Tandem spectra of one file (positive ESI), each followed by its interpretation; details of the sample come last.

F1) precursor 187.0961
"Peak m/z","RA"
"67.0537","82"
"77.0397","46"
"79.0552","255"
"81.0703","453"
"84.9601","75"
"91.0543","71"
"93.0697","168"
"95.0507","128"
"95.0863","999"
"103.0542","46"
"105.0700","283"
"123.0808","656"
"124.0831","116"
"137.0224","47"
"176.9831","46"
C9H15O4+; most likely C9H14O4 as [M+H]+. No structure assigned. Estimated probability 0.98. Retention time: 2.8 min.
Peaks: 67.0537 = C5H7+; 77.0397 = C6H5+; 79.0552 = C6H7+; 81.0703 = C6H9+; 91.0543 = C7H7+ (loss of C2H8O4); 93.0697 = C7H9+ (loss of C2H6O4); 95.0507 = C6H7O+ (loss of C3H8O3); 95.0863 = C7H11+ (loss of C2H4O4); 103.0542 = C8H7+ (loss of CH8O4); 105.0700 = C8H9+ (loss of CH6O4); 123.0808 = C8H11O+ (loss of CH2O2 + H2O)

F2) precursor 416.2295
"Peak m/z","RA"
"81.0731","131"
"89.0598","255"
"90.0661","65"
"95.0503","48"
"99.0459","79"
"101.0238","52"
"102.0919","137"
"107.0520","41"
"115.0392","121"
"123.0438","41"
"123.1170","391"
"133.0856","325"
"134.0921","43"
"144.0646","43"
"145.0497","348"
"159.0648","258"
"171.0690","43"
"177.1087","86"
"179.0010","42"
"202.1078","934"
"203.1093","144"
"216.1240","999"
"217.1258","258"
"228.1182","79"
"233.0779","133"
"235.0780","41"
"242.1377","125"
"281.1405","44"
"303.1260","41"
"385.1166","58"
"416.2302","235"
C20H34NO8+; most likely C20H33NO8 as [M+H]+. No structure assigned. Estimated probability 0.94. Retention time: 3.1 min.
Peaks: 89.0598 = C4H9O2+; 95.0503 = C6H7O+; 99.0459 = C5H7O2+; 101.0238 = C4H5O3+; 102.0919 = C5H12NO+; 115.0392 = C5H7O3+; 123.0438 = C7H7O2+; 123.1170 = C9H15+; 133.0856 = C6H13O3+; 144.0646 = C6H10NO3+; 145.0497 = C6H9O4+; 159.0648 = C7H11O4+; 202.1078 = C9H16NO4+; 216.1240 = C10H18NO4+; 242.1377 = C12H20NO4+; 281.1405 = C15H21O5+; 303.1260 = C17H19O5+; 416.2302 = C20H34NO8+ precursor

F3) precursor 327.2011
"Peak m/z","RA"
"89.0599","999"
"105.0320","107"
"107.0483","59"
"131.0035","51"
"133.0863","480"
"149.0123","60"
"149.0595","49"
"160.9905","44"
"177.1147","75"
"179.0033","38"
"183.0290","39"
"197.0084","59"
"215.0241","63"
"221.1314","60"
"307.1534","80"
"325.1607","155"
[M+H]+ of C14H30O8: heptaethylene glycol, OCCOCCOCCOCCOCCOCCOCCO. Class: Organooxygen compounds. Estimated probability 0.95. Retention time: 2.8 min.
Possible structures for C14H30O8 [M+H]+ (probability): heptaethylene glycol, OCCOCCOCCOCCOCCOCCOCCO, p=95%; not listed, p=5%
Peaks: 89.0599 = C4H9O2+; 105.0320 = C7H5O+; 107.0483 = C7H7O+; 133.0863 = C6H13O3+; 149.0595 = C9H9O2+; 177.1147 = C8H17O4+

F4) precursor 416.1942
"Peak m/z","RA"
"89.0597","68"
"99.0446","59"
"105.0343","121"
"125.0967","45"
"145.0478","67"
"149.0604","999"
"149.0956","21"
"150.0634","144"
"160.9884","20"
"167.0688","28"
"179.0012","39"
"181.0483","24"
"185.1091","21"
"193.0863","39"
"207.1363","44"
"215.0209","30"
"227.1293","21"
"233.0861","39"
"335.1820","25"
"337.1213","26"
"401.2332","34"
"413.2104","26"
C19H30NO9+; most likely C19H26O9 as [M+NH4]+. No structure assigned. Class: Benzene and substituted derivatives. Estimated probability 0.95. Retention time: 4.5 min.
Possible structures for C19H26O9 [M+NH4]+ (probability): O=C(O)CCC(=O)OCCOCCOCCOCCOC(=O)c1ccccc1 (in silico), p=21%; not listed, p=79%
Peaks: 89.0597 = C4H9O2+; 99.0446 = C5H7O2+; 105.0343 = C7H5O+; 125.0967 = C8H13O+; 149.0604 = C9H9O2+; 207.1363 = C13H19O2+

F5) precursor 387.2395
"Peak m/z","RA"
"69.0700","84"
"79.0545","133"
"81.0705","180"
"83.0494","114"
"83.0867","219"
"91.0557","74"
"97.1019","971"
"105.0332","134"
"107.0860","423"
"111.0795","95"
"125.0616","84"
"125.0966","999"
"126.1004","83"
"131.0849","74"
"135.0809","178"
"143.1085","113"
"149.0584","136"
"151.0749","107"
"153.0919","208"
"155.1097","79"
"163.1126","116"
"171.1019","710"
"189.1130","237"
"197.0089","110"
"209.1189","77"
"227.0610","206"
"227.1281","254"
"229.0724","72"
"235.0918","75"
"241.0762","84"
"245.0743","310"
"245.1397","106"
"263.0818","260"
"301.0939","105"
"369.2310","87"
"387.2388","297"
The ion is C20H35O7+. Estimated probability 0.97. Retention time: 4.8 min.
Peaks: 69.0700 = C5H9+; 79.0545 = C6H7+; 81.0705 = C6H9+; 83.0494 = C5H7O+; 83.0867 = C6H11+; 91.0557 = C7H7+; 97.1019 = C7H13+; 105.0332 = C7H5O+; 107.0860 = C8H11+; 111.0795 = C7H11O+; 125.0616 = C7H9O2+; 125.0966 = C8H13O+; 131.0849 = C10H11+; 135.0809 = C9H11O+; 143.1085 = C8H15O2+; 149.0584 = C9H9O2+; 151.0749 = C9H11O2+; 153.0919 = C9H13O2+; 163.1126 = C11H15O+; 171.1019 = C9H15O3+; 189.1130 = C9H17O4+; 209.1189 = C12H17O3+; 227.1281 = C12H19O4+; 229.0724 = C10H13O6+; 245.1397 = C12H21O5+; 369.2310 = C20H33O6+ (loss of H2O); 387.2388 = C20H35O7+ precursor

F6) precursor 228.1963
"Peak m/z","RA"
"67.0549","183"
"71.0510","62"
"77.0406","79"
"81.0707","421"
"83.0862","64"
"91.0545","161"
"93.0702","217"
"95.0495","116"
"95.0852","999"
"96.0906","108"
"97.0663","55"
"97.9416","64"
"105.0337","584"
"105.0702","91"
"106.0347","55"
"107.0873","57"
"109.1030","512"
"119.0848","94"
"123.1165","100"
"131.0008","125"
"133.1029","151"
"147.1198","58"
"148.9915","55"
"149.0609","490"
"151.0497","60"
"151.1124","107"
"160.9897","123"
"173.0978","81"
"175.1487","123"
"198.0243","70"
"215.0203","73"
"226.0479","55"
C13H26NO2+; most likely C13H22O2 as [M+NH4]+. No structure assigned. Estimated probability 0.92. Retention time: 5.0 min.
Peaks: 67.0549 = C5H7+; 71.0510 = C4H7O+; 77.0406 = C6H5+; 81.0707 = C6H9+; 83.0862 = C6H11+; 91.0545 = C7H7+; 93.0702 = C7H9+; 95.0495 = C6H7O+; 95.0852 = C7H11+; 97.0663 = C6H9O+; 105.0702 = C8H9+; 107.0873 = C8H11+; 109.1030 = C8H13+; 119.0848 = C9H11+; 123.1165 = C9H15+; 133.1029 = C10H13+ (loss of C3H13NO2); 151.1124 = C10H15O+ (loss of C3H11NO); 175.1487 = C13H19+ (loss of 2 H2O + NH3)

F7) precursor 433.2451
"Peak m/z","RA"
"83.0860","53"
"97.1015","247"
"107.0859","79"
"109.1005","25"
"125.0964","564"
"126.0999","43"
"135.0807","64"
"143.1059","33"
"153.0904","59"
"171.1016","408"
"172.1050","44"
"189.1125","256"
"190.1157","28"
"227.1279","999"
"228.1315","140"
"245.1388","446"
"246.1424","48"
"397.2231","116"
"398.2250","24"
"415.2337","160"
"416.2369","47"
Best ion formula, uncertain: C21H37O9+. Retention time: 4.9 min.
Peaks: 83.0860 = C6H11+; 97.1015 = C7H13+; 107.0859 = C8H11+; 125.0964 = C8H13O+; 135.0807 = C9H11O+; 153.0904 = C9H13O2+; 171.1016 = C9H15O3+; 189.1125 = C9H17O4+; 227.1279 = C12H19O4+; 245.1388 = C12H21O5+; 397.2231 = C21H33O7+ (loss of 2 H2O); 415.2337 = C21H35O8+ (loss of H2O)

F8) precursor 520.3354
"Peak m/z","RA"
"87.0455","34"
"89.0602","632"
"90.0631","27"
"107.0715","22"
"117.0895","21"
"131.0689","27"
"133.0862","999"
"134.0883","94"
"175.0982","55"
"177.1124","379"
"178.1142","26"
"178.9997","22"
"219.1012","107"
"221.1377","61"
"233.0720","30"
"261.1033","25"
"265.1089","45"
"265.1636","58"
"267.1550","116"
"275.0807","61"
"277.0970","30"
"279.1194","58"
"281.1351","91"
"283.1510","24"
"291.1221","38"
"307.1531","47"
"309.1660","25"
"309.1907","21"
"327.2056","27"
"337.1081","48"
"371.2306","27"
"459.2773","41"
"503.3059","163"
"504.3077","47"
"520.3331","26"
C22H46O12, [M+NH4]+: undecaethylene glycol or an isomer (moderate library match). OCCOCCOCCOCCOCCOCCOCCOCCOCCOCCOCCO. Belongs to Organic oxygen compounds > Organooxygen compounds. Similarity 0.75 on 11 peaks. Retention time: 3.3 min.
Peaks: 87.0455 = C4H7O2+; 89.0602 = C4H9O2+; 131.0689 = C6H11O3+; 133.0862 = C6H13O3+; 175.0982 = C8H15O4+; 177.1124 = C8H17O4+; 221.1377 = C10H21O5+; 503.3059 = C22H47O12+ (loss of NH3); 520.3331 = C22H50NO12+ precursor

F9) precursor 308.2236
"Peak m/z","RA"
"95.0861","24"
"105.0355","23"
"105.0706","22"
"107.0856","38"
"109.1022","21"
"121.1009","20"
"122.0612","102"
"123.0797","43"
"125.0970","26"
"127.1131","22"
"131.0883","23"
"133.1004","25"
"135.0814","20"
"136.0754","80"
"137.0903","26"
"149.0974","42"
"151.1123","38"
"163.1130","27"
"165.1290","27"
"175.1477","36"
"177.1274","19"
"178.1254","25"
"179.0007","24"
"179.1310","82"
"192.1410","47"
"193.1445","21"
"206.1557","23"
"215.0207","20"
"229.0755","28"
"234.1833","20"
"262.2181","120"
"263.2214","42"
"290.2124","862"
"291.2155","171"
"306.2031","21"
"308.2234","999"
C18H30NO3+; most likely C18H29NO3 as [M+H]+. No structure assigned. Estimated probability 0.95. Retention time: 4.3 min.
Peaks: 107.0856 = C8H11+; 122.0612 = C7H8NO+; 123.0797 = C8H11O+; 136.0754 = C8H10NO+; 149.0974 = C10H13O+; 151.1123 = C10H15O+; 175.1477 = C13H19+; 192.1410 = C12H18NO+; 262.2181 = C17H28NO+ (loss of CH2O2); 290.2124 = C18H28NO2+ (loss of H2O); 308.2234 = C18H30NO3+ precursor

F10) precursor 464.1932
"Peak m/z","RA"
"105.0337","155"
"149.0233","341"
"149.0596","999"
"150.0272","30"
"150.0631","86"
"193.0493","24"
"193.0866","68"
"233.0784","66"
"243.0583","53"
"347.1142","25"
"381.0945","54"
C23H30NO9+; most likely C23H26O9 as [M+NH4]+. No structure assigned. Class: Benzene and substituted derivatives. Estimated probability 0.97. Retention time: 5.2 min.
Possible structures for C23H26O9 [M+NH4]+ (probability): O=C(OCCOCCOC(=O)c1ccccc1C(=O)OCCOCCO)c1ccccc1 (in silico), p=23%; not listed, p=77%
Peaks: 105.0337 = C7H5O+; 149.0233 = C8H5O3+; 149.0596 = C9H9O2+; 193.0866 = C11H13O3+

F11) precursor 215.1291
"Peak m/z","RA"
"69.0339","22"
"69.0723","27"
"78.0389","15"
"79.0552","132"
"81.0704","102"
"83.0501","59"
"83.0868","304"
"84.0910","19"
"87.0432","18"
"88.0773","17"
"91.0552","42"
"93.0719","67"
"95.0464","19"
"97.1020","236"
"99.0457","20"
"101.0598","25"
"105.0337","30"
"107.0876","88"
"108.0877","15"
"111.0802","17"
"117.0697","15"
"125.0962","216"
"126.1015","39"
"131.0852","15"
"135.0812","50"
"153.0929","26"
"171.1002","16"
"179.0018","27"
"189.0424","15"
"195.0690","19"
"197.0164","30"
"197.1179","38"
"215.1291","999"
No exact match. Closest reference: Azelaic acid, O=C(O)CCCCCCCC(=O)O ([M+H]+ 189.1121), shifted by +26.0157 (+C2H2). Likely C11H18O4, observed as [M+H]+. Reads as C2H2 more (two carbons and a double bond). The scaffold is a hypothesis. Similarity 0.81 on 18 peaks. Retention time: 3.7 min.
Peaks: 69.0339 = C4H5O+; 79.0552 = C6H7+; 81.0704 = C6H9+; 83.0501 = C5H7O+; 83.0868 = C6H11+; 87.0432 = C4H7O2+; 91.0552 = C7H7+; 93.0719 = C7H9+; 97.1020 = C7H13+; 99.0457 = C5H7O2+; 107.0876 = C8H11+; 111.0802 = C7H11O+; 117.0697 = C9H9+ (loss of C2H10O4); 125.0962 = C8H13O+ (loss of C3H6O3); 135.0812 = C9H11O+ (loss of C2H8O3); 153.0929 = C9H13O2+ (loss of C2H6O2); 171.1002 = C9H15O3+ (loss of C2H4O); 197.1179 = C11H17O3+ (loss of H2O); 215.1291 = C11H19O4+ precursor

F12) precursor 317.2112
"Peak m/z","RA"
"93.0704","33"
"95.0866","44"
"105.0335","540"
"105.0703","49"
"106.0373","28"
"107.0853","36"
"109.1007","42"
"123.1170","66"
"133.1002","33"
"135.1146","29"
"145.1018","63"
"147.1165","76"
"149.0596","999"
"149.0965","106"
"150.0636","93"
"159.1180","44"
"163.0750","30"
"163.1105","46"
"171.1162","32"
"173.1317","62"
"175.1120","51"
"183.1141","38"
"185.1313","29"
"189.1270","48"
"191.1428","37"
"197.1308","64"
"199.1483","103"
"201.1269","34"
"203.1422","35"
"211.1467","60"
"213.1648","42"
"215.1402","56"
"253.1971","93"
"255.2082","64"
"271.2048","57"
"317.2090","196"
The ion is C20H29O3+. Estimated probability 0.94. Retention time: 5.4 min.
Peaks: 95.0866 = C7H11+; 105.0335 = C7H5O+; 105.0703 = C8H9+; 109.1007 = C8H13+; 123.1170 = C9H15+; 145.1018 = C11H13+; 147.1165 = C11H15+; 149.0596 = C9H9O2+; 149.0965 = C10H13O+; 159.1180 = C12H15+; 163.1105 = C11H15O+; 173.1317 = C13H17+; 175.1120 = C12H15O+; 189.1270 = C13H17O+; 197.1308 = C15H17+; 199.1483 = C15H19+; 211.1467 = C16H19+; 213.1648 = C16H21+; 253.1971 = C19H25+ (loss of CH2O2 + H2O); 271.2048 = C19H27O+ (loss of CH2O2); 317.2090 = C20H29O3+ precursor

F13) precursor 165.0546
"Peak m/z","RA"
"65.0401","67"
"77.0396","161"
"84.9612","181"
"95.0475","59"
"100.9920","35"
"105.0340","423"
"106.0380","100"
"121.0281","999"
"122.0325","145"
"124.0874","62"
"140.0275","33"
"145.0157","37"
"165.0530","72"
The ion is C9H9O3+. Estimated probability 0.99. Retention time: 5.2 min.
Peaks: 65.0401 = C5H5+; 77.0396 = C6H5+ (loss of C3H4O3); 105.0340 = C7H5O+ (loss of C2H4O2); 121.0281 = C7H5O2+ (loss of C2H4O)

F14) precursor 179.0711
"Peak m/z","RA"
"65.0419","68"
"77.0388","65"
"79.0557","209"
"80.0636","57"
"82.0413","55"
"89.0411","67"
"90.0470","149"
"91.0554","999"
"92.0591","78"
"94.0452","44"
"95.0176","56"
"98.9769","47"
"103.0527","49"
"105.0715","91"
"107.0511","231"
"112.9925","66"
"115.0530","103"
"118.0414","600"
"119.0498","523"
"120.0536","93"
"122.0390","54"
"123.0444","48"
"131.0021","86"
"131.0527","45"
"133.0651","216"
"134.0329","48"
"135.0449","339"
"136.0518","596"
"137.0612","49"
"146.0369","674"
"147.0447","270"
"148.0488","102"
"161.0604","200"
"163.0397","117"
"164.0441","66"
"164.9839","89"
C10H11O3+; most likely C10H10O3 as [M+H]+. No structure assigned. Estimated probability 0.93. Retention time: 3.5 min.
Possible structures for C10H10O3 [M+H]+ (probability): Coniferyl aldehyde, COc1cc(C=CC=O)ccc1O, p=15%; 3-(3-hydroxy-4-methoxyphenyl)prop-2-enal, COc1ccc(C=CC=O)cc1O, p=14%; 3-(2-hydroxy-3-methoxyphenyl)prop-2-enal, COc1cccc(C=CC=O)c1O, p=5%; 3-(3-hydroxy-2-methoxyphenyl)prop-2-enal, COc1c(O)cccc1C=CC=O, p=4%; not listed, p=62%
Peaks: 77.0388 = C6H5+; 79.0557 = C6H7+; 91.0554 = C7H7+ (loss of C3H4O3); 103.0527 = C8H7+ (loss of C2H4O3); 105.0715 = C8H9+ (loss of C2H2O3); 107.0511 = C7H7O+ (loss of C3H4O2); 115.0530 = C9H7+ (loss of CH2O2 + H2O); 119.0498 = C8H7O+ (loss of C2H4O2); 123.0444 = C7H7O2+ (loss of C3H4O); 133.0651 = C9H9O+ (loss of CH2O2); 135.0449 = C8H7O2+ (loss of C2H4O); 137.0612 = C8H9O2+ (loss of C2H2O); 147.0447 = C9H7O2+ (loss of CH4O); 161.0604 = C10H9O2+ (loss of H2O); 163.0397 = C9H7O3+ (loss of CH4)

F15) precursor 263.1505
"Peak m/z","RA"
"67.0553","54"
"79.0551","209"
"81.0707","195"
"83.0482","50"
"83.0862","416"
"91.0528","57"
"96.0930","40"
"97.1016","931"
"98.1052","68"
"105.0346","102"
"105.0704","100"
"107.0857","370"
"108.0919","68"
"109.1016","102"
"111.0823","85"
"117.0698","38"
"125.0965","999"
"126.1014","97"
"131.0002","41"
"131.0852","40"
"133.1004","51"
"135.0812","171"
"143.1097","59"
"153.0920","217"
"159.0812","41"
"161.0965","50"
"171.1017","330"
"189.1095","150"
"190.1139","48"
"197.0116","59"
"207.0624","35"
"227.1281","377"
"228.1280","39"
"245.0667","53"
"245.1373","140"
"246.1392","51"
C12H22O6, [M+H]+: MG 9:1;O2 or an isomer (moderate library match). Belongs to monoacylglycerol. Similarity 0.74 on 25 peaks. Retention time: 3.5 min.
Peaks: 67.0553 = C5H7+; 79.0551 = C6H7+; 81.0707 = C6H9+; 83.0482 = C5H7O+; 83.0862 = C6H11+; 91.0528 = C7H7+; 97.1016 = C7H13+; 107.0857 = C8H11+; 109.1016 = C8H13+; 111.0823 = C7H11O+; 117.0698 = C9H9+; 125.0965 = C8H13O+; 135.0812 = C9H11O+; 153.0920 = C9H13O2+; 171.1017 = C9H15O3+ (loss of C3H8O3); 227.1281 = C12H19O4+ (loss of 2 H2O); 245.1373 = C12H21O5+ (loss of H2O)

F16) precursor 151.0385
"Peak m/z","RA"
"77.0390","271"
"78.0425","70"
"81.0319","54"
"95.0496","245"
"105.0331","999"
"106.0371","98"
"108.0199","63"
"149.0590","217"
Best ion formula, uncertain: C8H7O3+. Another ion of the same compound would help confirm this. Estimated probability 0.62. Retention time: 2.3 min.
Peaks: 77.0390 = C6H5+ (loss of C2H2O3); 81.0319 = C5H5O+ (loss of C3H2O2); 95.0496 = C6H7O+ (loss of C2O2); 105.0331 = C7H5O+ (loss of CH2O2)

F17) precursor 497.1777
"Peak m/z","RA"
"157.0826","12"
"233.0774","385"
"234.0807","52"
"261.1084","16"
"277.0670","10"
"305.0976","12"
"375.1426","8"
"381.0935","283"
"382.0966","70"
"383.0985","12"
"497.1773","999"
C25H30NaO9+; most likely C25H30O9 as [M+Na]+. No structure assigned. Class: Benzene and substituted derivatives. Estimated probability 0.92. Retention time: 5.7 min.
Peaks: 233.0774 = C11H14NaO4+; 261.1084 = C13H18NaO4+; 381.0935 = C19H18NaO7+; 497.1773 = C25H30NaO9+ precursor

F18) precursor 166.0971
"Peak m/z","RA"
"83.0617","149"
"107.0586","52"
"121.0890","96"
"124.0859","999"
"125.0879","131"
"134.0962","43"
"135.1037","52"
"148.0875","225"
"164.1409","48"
C8H12N3O+; most likely C8H11N3O as [M+H]+. No structure assigned. Estimated probability 0.98. Retention time: 12.1 min.
Peaks: 83.0617 = C4H7N2+ (loss of C4H5NO); 124.0859 = C6H10N3+ (loss of C2H2O); 148.0875 = C8H10N3+ (loss of H2O)

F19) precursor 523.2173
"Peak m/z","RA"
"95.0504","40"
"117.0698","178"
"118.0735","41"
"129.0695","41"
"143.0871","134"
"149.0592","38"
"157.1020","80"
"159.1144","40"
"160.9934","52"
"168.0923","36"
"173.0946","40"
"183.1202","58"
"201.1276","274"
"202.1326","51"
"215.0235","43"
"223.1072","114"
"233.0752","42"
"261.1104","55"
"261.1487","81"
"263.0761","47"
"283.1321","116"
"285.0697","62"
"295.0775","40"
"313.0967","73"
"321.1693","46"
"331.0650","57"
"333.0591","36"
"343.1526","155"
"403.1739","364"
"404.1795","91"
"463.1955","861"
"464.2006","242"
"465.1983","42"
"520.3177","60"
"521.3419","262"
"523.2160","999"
C24H36NaO11+; most likely C24H36O11 as [M+Na]+. No structure assigned. Estimated probability 0.90. Retention time: 5.1 min.
Peaks: 95.0504 = C6H7O+; 117.0698 = C9H9+; 143.0871 = C11H11+; 157.1020 = C12H13+; 160.9934 = CH5O9+; 173.0946 = C10H14NaO+; 295.0775 = C12H16NaO7+; 333.0591 = C14H14NaO8+; 343.1526 = C18H24NaO5+; 463.1955 = C22H32NaO9+ (loss of C2H4O2); 523.2160 = C24H36NaO11+ precursor

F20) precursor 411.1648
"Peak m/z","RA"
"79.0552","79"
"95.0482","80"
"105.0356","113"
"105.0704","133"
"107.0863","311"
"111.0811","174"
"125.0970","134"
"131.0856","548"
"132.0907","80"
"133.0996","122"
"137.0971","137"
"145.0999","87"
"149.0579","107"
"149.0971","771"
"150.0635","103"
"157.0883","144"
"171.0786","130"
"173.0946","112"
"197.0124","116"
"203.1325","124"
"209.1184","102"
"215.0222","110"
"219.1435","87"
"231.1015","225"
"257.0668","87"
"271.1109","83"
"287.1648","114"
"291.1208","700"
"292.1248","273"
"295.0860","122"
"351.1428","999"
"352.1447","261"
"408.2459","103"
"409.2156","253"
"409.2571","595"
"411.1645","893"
C18H28NaO9+; most likely C18H28O9 as [M+Na]+. No structure assigned. Estimated probability 0.91. Retention time: 4.5 min.
Peaks: 79.0552 = C6H7+; 105.0356 = C7H5O+; 105.0704 = C8H9+; 107.0863 = C8H11+; 111.0811 = C7H11O+; 125.0970 = C8H13O+; 131.0856 = C10H11+; 137.0971 = C9H13O+; 149.0579 = C7H10NaO2+; 149.0971 = C10H13O+; 157.0883 = C8H13O3+; 171.0786 = C10H12NaO+; 209.1184 = C12H17O3+; 231.1015 = C12H16NaO3+; 287.1648 = C16H24NaO3+; 351.1428 = C16H24NaO7+ (loss of C2H4O2); 411.1645 = C18H28NaO9+ precursor

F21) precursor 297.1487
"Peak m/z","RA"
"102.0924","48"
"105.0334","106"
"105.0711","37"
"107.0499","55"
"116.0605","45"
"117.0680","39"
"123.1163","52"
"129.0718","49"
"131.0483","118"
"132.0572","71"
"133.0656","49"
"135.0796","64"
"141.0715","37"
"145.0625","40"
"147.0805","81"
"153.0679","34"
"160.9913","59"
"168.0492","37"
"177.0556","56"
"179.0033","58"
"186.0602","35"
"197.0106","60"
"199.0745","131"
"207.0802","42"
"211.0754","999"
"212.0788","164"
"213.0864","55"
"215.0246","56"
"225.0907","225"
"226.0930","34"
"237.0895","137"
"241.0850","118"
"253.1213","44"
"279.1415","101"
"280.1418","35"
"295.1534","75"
The ion is C19H21O3+. Estimated probability 0.99. Retention time: 3.2 min.
Peaks: 105.0334 = C7H5O+; 107.0499 = C7H7O+; 123.1163 = C9H15+; 129.0718 = C10H9+; 131.0483 = C9H7O+; 133.0656 = C9H9O+; 135.0796 = C9H11O+; 147.0805 = C10H11O+; 177.0556 = C10H9O3+; 199.0745 = C13H11O2+ (loss of C6H10O); 207.0802 = C15H11O+ (loss of C4H10O2); 211.0754 = C14H11O2+ (loss of C5H10O); 225.0907 = C15H13O2+ (loss of C4H8O); 237.0895 = C16H13O2+ (loss of C3H8O); 241.0850 = C15H13O3+ (loss of C4H8); 253.1213 = C17H17O2+ (loss of C2H4O); 279.1415 = C19H19O2+ (loss of H2O)

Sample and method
Instrument: maXis
Sample metadata: material: swab; dose: medium
Study: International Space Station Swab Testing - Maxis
Tags: International Space Station, ISS, Swabs, Test
